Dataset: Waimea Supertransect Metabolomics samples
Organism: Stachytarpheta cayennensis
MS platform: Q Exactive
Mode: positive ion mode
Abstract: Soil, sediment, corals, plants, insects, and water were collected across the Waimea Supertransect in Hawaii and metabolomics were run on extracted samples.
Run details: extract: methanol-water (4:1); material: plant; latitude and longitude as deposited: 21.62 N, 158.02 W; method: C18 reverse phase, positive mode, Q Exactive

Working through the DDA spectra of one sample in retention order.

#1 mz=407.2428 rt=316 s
81.9882 = 24
107.8586 = 27
159.0439 = 34 C10H7O2+
161.0237 = 36 C9H5O3+
163.0390 = 132 C9H7O3+
177.0548 = 163 C10H9O3+
189.0909 = 65 C12H13O2+
217.0863 = 100 C13H13O3+
245.1169 = 42 C15H17O3+
247.1326 = 50 C15H19O3+
248.1398 = 53
261.1483 = 836 C16H21O3+
263.1267 = 31
273.1851 = 82 C18H25O2+
301.1792 = 554 C19H25O3+
331.1922 = 165
389.2330 = 227 C23H33O5+ loss of H2O
407.2414 = 1000 precursor
ID: Tentative composition C23H35O6+.

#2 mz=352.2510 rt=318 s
81.0704 = 144 C6H9+
93.0701 = 48 C7H9+
95.0859 = 149 C7H11+
100.0613 = 40
105.9961 = 137 C2H4NO2S+
109.1013 = 116 C8H13+
123.1176 = 51 C9H15+
124.0063 = 724 C2H6NO3S+
143.0452 = 40
238.2532 = 47 C16H32N+
252.2691 = 117 C17H34N+ loss of H4O4S
260.2094 = 48
334.2408 = 1000 C17H36NO3S+ loss of H2O
352.2505 = 230 precursor
ID: Likely formula C17H37NO4S ([M+H]+, ion C17H38NO4S+). Class: Organic sulfonic acids and derivatives.
Possible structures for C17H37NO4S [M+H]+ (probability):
  Capnine, CC(C)CCCCCCCCCCCC(O)C(N)CS(=O)(=O)O: 0.30
  CCCCCCCCCCCCCCC(O)C(N)CS(=O)(=O)O (in silico): 0.08
  none of these: 0.62

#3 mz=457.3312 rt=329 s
95.0859 = 232 C7H11+
107.0857 = 241 C8H11+
119.0856 = 272 C9H11+
121.1015 = 134 C9H13+
133.1011 = 173 C10H13+
145.1009 = 218 C11H13+
159.1165 = 161 C12H15+
163.1480 = 161 C12H19+
173.1321 = 179 C13H17+
187.1476 = 224 C14H19+
201.1636 = 171 C15H21+
203.1430 = 443 C14H19O+
231.1750 = 143 C16H23O+
245.1896 = 325 C17H25O+
293.2265 = 172 C22H29+
421.3105 = 211 C29H41O2+ loss of 2 H2O
439.3199 = 225 C29H43O3+ loss of H2O
457.3308 = 1000 precursor
ID: The ion is C29H45O4+.

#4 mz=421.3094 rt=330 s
81.0702 = 203 C6H9+
95.0858 = 260 C7H11+
105.0702 = 162 C8H9+
107.0858 = 171 C8H11+
109.1013 = 227 C8H13+
119.0854 = 230 C9H11+
121.1014 = 146 C9H13+
133.1010 = 161 C10H13+
145.1012 = 200 C11H13+
159.1163 = 236 C12H15+
171.1170 = 139 C13H15+
173.1326 = 209 C13H17+
175.1478 = 165 C13H19+
203.1428 = 584 C14H19O+
213.1631 = 167 C16H21+
225.1639 = 141 C17H21+
403.2989 = 1000 C29H39O+ loss of H2O
421.3089 = 755 precursor
ID: The ion is C29H41O2+. Possibly an in-source product of 3.

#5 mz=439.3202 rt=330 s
95.0859 = 351 C7H11+
105.0704 = 218 C8H9+
107.0857 = 281 C8H11+
109.1014 = 281 C8H13+
119.0858 = 335 C9H11+
133.1012 = 225 C10H13+
145.1010 = 337 C11H13+
147.1167 = 222 C11H15+
159.1168 = 259 C12H15+
173.1327 = 222 C13H17+
187.1483 = 229 C14H19+
201.1637 = 223 C15H21+
203.1427 = 752 C14H19O+
229.1593 = 253 C16H21O+
231.1747 = 254 C16H23O+
403.2994 = 356 C29H39O+ loss of 2 H2O
421.3093 = 658 C29H41O2+ loss of H2O
439.3208 = 1000 precursor
ID: The ion is C29H43O3+. Possibly an in-source product of 3.
